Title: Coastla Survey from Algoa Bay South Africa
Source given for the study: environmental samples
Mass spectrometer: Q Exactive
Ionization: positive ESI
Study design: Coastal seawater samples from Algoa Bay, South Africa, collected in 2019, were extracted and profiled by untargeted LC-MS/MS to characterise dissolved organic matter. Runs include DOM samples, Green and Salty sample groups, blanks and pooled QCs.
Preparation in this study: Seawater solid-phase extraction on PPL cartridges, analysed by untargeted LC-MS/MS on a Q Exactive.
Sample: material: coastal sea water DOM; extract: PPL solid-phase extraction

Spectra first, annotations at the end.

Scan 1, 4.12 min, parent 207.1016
81.0704 57 C6H9+
91.0547 198 C7H7+
95.0494 57 C6H7O+
105.0702 344 C8H9+
107.0495 60 C7H7O+
107.0859 62 C8H11+
119.0163 158
119.0857 198 C9H11+ (loss of C3H4O3)
123.0806 66 C8H11O+ (loss of C4H4O2)
127.0391 60 C6H7O3+ (loss of C6H8)
133.0648 116 C9H9O+ (loss of C3H6O2)
133.1012 270 C10H13+ (loss of C2H2O3)
136.0426 87
137.0963 66 C9H13O+ (loss of C3H2O2)
143.0851 63 C11H11+ (loss of CH2O2 + H2O)
147.0805 123 C10H11O+ (loss of C2H4O2)
147.1168 72
149.0960 103 C10H13O+ (loss of C2H2O2)
151.0754 96 C9H11O2+ (loss of C3H4O)
161.0598 78 C10H9O2+ (loss of C2H6O)
161.0960 999 C11H13O+ (loss of CH2O2)
161.1321 63
163.1116 61 C11H15O+ (loss of CO2)
165.0911 70 C10H13O2+ (loss of C2H2O)
179.1065 716 C11H15O2+ (loss of CO)
189.0902 149
189.1271 70
207.1016 214 C12H15O3+ precursor
Scan 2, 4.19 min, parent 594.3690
84.0815 22
87.0447 142 C4H7O2+
89.0602 999 C4H9O2+
101.0601 109 C5H9O2+
127.0755 27
133.0860 784 C6H13O3+
143.1176 22
145.0860 86 C7H13O3+
171.1007 27
171.1136 25
177.1122 189 C8H17O4+
184.1089 28
189.1130 32
195.1225 41 C8H19O5+
215.1282 38
283.1766 25
298.1565 33
313.2547 25
577.3403 68
Scan 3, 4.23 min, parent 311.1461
89.0602 11 C4H9O2+
93.0705 11 C7H9+
95.0495 13 C6H7O+
95.0859 11 C7H11+
97.0651 11 C6H9O+
107.0859 12 C8H11+
109.0648 18 C7H9O+
111.0808 11 C7H11O+
117.0913 11 C6H13O2+
119.0858 13 C9H11+
123.0807 14 C8H11O+
149.0960 17 C10H13O+
173.0965 12 C12H13O+
187.1119 12 C13H15O+
191.1065 10 C12H15O2+
205.1227 11 C13H17O2+
209.1166 38
215.1072 17 C14H15O2+ (loss of H9NaO4)
219.0655 23
229.1228 13
237.1111 26 C11H18NaO4+ (loss of C3H6O2)
247.1324 11
249.1455 71
251.1247 22
275.1273 47
293.1359 169 C14H22NaO5+ (loss of H2O)
293.1735 10
311.1466 999 C14H24NaO6+ precursor
Scan 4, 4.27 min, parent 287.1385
99.0444 93 C5H7O2+
107.0859 133 C8H11+
109.0651 112 C7H9O+
119.0859 84 C9H11+
123.0807 80 C8H11O+
128.1071 111 C7H14NO+
131.0857 68 C10H11+
135.0805 73 C9H11O+
145.1010 75 C11H13+
149.0958 76 C10H13O+
158.0604 129 C10H8NO+
183.1035 93
198.0908 135 C13H12NO+ (loss of C3H7NO2)
198.1275 281 C14H16N+ (loss of C2H3NO3)
211.0981 74
224.1070 256 C15H14NO+ (loss of CH5NO2)
226.1232 174 C15H16NO+ (loss of CH3NO2)
227.1430 82
241.0972 221 C14H13N2O2+ (loss of C2H6O)
241.1345 70 C15H17N2O+ (loss of CH2O2)
241.1586 89
242.1170 146 C15H16NO2+ (loss of CH3NO)
243.1494 147 C15H19N2O+ (loss of CO2)
252.1028 262 C16H14NO2+ (loss of H2O + NH3)
255.1129 147 C15H15N2O2+ (loss of CH4O)
269.1274 143
270.1123 999 C16H16NO3+ (loss of NH3)
287.1389 979 C16H19N2O3+ precursor
Scan 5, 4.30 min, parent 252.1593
79.0545 37
81.0705 153 C6H9+
91.0547 999 C7H7+
99.0808 73 C6H11O+
100.0873 83
120.0811 97 C8H10N+
121.0286 216 C7H5O2+
124.0755 31
129.0701 185 C10H9+
141.0693 34
143.0855 400 C11H11+
157.1011 817 C12H13+ (loss of C2H9NO3)
159.1165 52 C12H15+ (loss of C2H7NO3)
167.0854 65 C13H11+ (loss of CH11NO3)
170.0474 37
175.1117 48 C12H15O+ (loss of C2H7NO2)
185.0961 336 C13H13O+ (loss of CH9NO2)
193.0528 62
195.0433 187
202.1226 222 C13H16NO+ (loss of CH6O2)
203.1058 30
216.0647 39
216.1380 128 C14H18NO+ (loss of 2 H2O)
220.1331 321 C13H18NO2+ (loss of CH4O)
234.0748 38
234.1114 35
234.1487 815 C14H20NO2+ (loss of H2O)
252.1585 582 C14H22NO3+ precursor

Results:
1 (207.1016): Composition C12H15O3+; not identified further.
2 (594.3690): Likely formula C25H52O14 ([M+NH4]+, ion C25H56NO14+).
Chance of each structure for C25H52O14 [M+NH4]+: OCCOCCOCCOCCOCCOCCOCC(O)COCCOCCOCCOCCOCCO (in silico) 7%; OCCOCCOCCOCCOCCOCCOCCOCCOCCOCCOCCOCC(O)CO (in silico) 5%; COC(O)COCCOCCOCCOCCOCCOCCOCCOCCOCCOCCOCCO 4%; OCCOCCOCCOCCOCCOCCOCCOCC(O)COCCOCCOCCOCCO (in silico) 3%; none of these 81%
3 (311.1461): Likely formula C14H24O6 ([M+Na]+, ion C14H24NaO6+).
Chance of each structure for C14H24O6 [M+Na]+: 3,10-dihydroxy-4,9-dimethyldodec-6-enedioic acid, CC(CC=CCC(C)C(O)CC(=O)O)C(O)CC(=O)O 7%; CC(=O)C1(C)OC(C)(C(O)C(C)C(=O)O)CC(C)C1O 7%; none of these 86%
4 (287.1385): Likely formula C16H18N2O3 ([M+H]+, ion C16H19N2O3+).
5 (252.1593): Likely formula C14H21NO3 ([M+H]+, ion C14H22NO3+).
